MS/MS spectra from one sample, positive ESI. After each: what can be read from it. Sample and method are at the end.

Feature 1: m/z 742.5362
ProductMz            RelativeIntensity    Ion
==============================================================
87.0457              0.041
95.0879              0.047
103.0765             0.050
117.0889             0.042
125.0003             0.046                C2H6O4P+
146.9821             0.369
166.0882             0.044
184.0741             1.000
193.1500             0.042
194.9809             0.044
195.0004             0.049
237.1914             0.044
287.2450             0.042
300.2891             0.042                C18H38NO2+
358.3186             0.043
524.0208             0.057
537.2776             0.048
537.4858             0.114                C34H65O4+
539.4976             0.047
559.4678             0.061
560.4837             0.050
603.5363             0.051                C39H71O4+
683.4623             0.084                C38H68O8P+
684.4716             0.081
738.5527             0.042
739.5613             0.077
740.5411             0.081
742.5417             0.067                C41H77NO8P+ precursor
Call: Ion formula probably C41H77NO8P+. Elutes at 7.3 min.

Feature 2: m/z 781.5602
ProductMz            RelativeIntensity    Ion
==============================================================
145.1007             0.117
146.9812             0.091
149.1340             0.102
163.1479             0.063                C12H19+
184.0742             0.688
213.1653             0.041
215.1786             0.042                C16H23+
216.1829             0.046
245.1549             0.094                C16H21O2+
255.1792             0.038
259.1682             0.041                C17H23O2+
309.2583             0.811                C23H33+
310.2590             0.272
319.2403             0.056                C24H31+
327.2673             0.200                C23H35O+
328.2754             0.041
337.2515             0.310                C24H33O+
338.2580             0.060
355.2627             1.000                C24H35O2+
356.2657             0.307
357.2723             0.042
373.2728             0.926                C24H37O3+
374.2782             0.242
375.2834             0.085
389.2268             0.036
391.2822             0.275                C24H39O4+
392.2868             0.113
597.4879             0.042
Call: [2M+H]+ of C24H38O4. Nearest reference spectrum 12-Ketolithocholic acid, CC(CCC(=O)O)C1CCC2C3CCC4CC(O)CCC4(C)C3CC(=O)C12C; the fit is partial, so an isomer is as likely. (Lipids and lipid-like molecules > Steroids and steroid derivatives). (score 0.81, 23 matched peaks). Elutes at 3.0 min.

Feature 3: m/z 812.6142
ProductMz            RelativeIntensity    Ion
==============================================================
86.0972              0.073                C5H12N+
87.1033              0.061
117.0911             0.052                C6H13O2+
125.0018             0.053
143.1046             0.059
146.9817             0.223
147.9837             0.052
148.9810             0.068
173.1291             0.064
181.1325             0.058
182.1658             0.074
184.0739             1.000
185.0754             0.180
186.0784             0.112
264.2190             0.048
264.2682             0.062                C18H34N+
272.1663             0.068                C17H22NO2+
493.2779             0.045
609.5367             0.061                C38H74O3P+
625.5075             0.059
636.6274             0.047                C41H82NO3+
743.9727             0.045
755.4918             0.059
756.5078             0.076
808.5264             0.048
808.5865             0.048
809.5785             0.059
810.5803             0.058
Call: Likely formula C46H86NO8P ([M+H]+, ion C46H87NO8P+). Elutes at 7.4 min.

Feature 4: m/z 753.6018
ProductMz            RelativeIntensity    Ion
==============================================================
95.0863              0.050
109.1008             0.071                C8H13+
121.1005             0.049                C9H13+
135.1178             0.146                C10H15+
146.9836             0.085
149.1331             0.200                C11H17+
151.1126             0.070                C10H15O+
163.1491             0.135                C12H19+
177.1649             0.128                C13H21+
181.1236             0.064
184.0734             0.880
189.1630             0.046                C14H21+
191.1816             0.056
195.1382             0.152                C12H19O2+
203.1801             0.052                C15H23+
205.1568             0.049
205.1958             0.052                C15H25+
209.1534             0.096                C13H21O2+
217.1970             0.051
235.1693             0.059                C15H23O2+
245.2253             0.062                C18H29+
249.1838             0.152                C16H25O2+
263.2001             0.111                C17H27O2+
323.2731             0.132                C24H35+
341.2837             0.187                C24H37O+
342.2864             0.067
359.2943             1.000                C24H39O2+
360.2977             0.271
Call: C24H40O3, [2M+H]+: Lithocholic acid or an isomer (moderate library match). CC(CCC(=O)O)C1CCC2C3CCC4CC(O)CCC4(C)C3CCC12C. Class: Steroids and steroid derivatives. Elutes at 4.2 min.

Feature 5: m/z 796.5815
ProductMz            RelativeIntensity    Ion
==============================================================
86.0952              0.037
91.0557              0.021
124.9991             0.042                C2H6O4P+
146.9817             0.156
162.9587             0.047
184.0739             1.000
185.0797             0.121
186.0773             0.027
198.0893             0.061                C6H17NO4P+
597.4830             0.021
611.4940             0.023
723.4851             0.028
736.4954             0.024
738.5104             0.032
739.4652             0.023
772.5074             0.024
782.5812             0.020
793.5577             0.023
794.5620             0.022
Call: Likely formula C45H82NO8P ([M+H]+, ion C45H83NO8P+). Elutes at 6.2 min.

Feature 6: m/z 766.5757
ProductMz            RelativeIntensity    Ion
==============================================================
86.0941              0.021
117.0935             0.034
123.1201             0.028
146.9820             0.101
184.0736             1.000
185.0768             0.129
186.0772             0.056
495.3232             0.021
563.5012             0.035
564.5038             0.030
585.4788             0.048
586.4874             0.024
627.5333             0.041                C41H71O4+
628.5446             0.021
709.4763             0.067
721.4774             0.035
723.4841             0.025
759.5721             0.023
763.5984             0.024
Call: Composition C44H81NO7P+; not identified further. Elutes at 7.2 min.

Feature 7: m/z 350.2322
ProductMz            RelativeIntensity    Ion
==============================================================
107.0845             0.137
119.0843             0.098
129.0717             0.094
135.1172             0.128                C10H15+
145.1006             0.137                C11H13+
149.1311             0.091
155.0897             0.121
157.1019             0.107                C12H13+
169.1018             0.149                C13H13+
175.1149             0.175
189.1273             0.215                C13H17O+
190.1296             0.094
195.1162             0.365
196.1231             0.124
199.1127             0.106
209.1326             0.155
213.1285             0.104
223.1493             0.103                C17H19+
236.1569             0.091
239.1714             0.086
251.1798             0.819                C19H23+
252.1839             0.173
255.1817             0.115
269.1894             1.000                C19H25O+
270.1941             0.177
297.1853             0.116                C20H25O2+
305.2070             0.085
315.1928             0.177
Call: Likely formula C20H28O4 ([M+NH4]+, ion C20H32NO4+). Elutes at 2.5 min.
Possible structures for C20H28O4 [M+NH4]+ (probability): CC(CO)c1ccc2c(c1)C(O)CC1C(C)(C(=O)O)CCCC21C 16%; CC(C)(O)c1ccc2c(c1)C(O)CC1C(C)(C(=O)O)CCCC21C 14%; CC(C)(O)c1ccc2c(c1)CCC1C(C)(C(=O)O)CCC(O)C21C 3%; CC(CO)c1ccc2c(c1)CCC1C(C)(C(=O)O)CCC(O)C21C 3%; 1beta,7beta-Dihydroxydehydroabietic acid, CC(C)c1ccc2c(c1)C(O)CC1C(C)(C(=O)O)CCC(O)C21C 3%; none of these 61%

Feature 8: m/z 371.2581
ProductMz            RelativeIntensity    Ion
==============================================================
91.0553              0.221
93.0716              0.290
105.0692             0.221                C8H9+
107.0859             0.403                C8H11+
119.0862             0.293                C9H11+
121.0985             0.230
131.0845             0.216
133.1013             0.386                C10H13+
145.0997             0.586
147.1174             0.816                C11H15+
159.1166             0.326                C12H15+
173.1332             0.197                C13H17+
185.1315             0.293                C14H17+
187.1486             0.221                C14H19+
197.1322             0.235                C15H17+
199.1477             0.717                C15H19+
211.1491             0.350                C16H19+
213.1647             0.381                C16H21+
215.1830             0.211
227.1796             0.357                C17H23+
229.1588             0.197                C16H21O+
261.1841             0.410                C17H25O2+
285.2171             0.274
307.2429             0.202
319.2423             0.225
337.2526             0.657
355.2623             1.000
356.2669             0.242
Call: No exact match. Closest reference: 6a,12a-Dihydroxylithocholic acid, CC(CCC(=O)O)C1CCC2C3CC(O)C4CC(O)CCC4(C)C3CC(O)C12C ([M+H-2H2O]+ 373.2737), shifted by -2.0157 (-H2). Ion formula C24H35O3+. Treat the relationship as a lead only. Elutes at 3.1 min.

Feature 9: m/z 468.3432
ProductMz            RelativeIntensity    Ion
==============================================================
98.9839              0.097                H4O4P+
104.1103             0.068
116.9944             0.056
124.0178             0.075
142.0274             0.054                C2H9NO4P+
155.0105             0.106                C3H8O5P+
160.0993             0.068
167.0288             0.056
173.0227             0.083
184.0739             0.087
198.0431             0.056
219.9848             0.059
240.1415             0.064
291.1718             0.069
294.3155             1.000                C20H40N+
295.2841             0.062
295.3202             0.326
296.3283             0.078
299.2546             0.059
308.6874             0.056
312.3257             0.194                C20H42NO+
313.3290             0.082
314.3214             0.057
327.3271             0.059                C21H43O2+
392.2915             0.184                C20H43NO4P+
425.2948             0.069
456.2988             0.064
466.3311             0.122
Call: Composition C23H51NO6P+; not identified further. Likely class: Glycerophospholipids. Elutes at 4.4 min.

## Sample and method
Organism: Mus musculus
Acquired on: impact
Material: feces
Genotype: ApoE knockout
Title: ApoE-Knockout Mice Hypoxia Antibiotics
Tags: Fecal, Mouse, Hypoxia
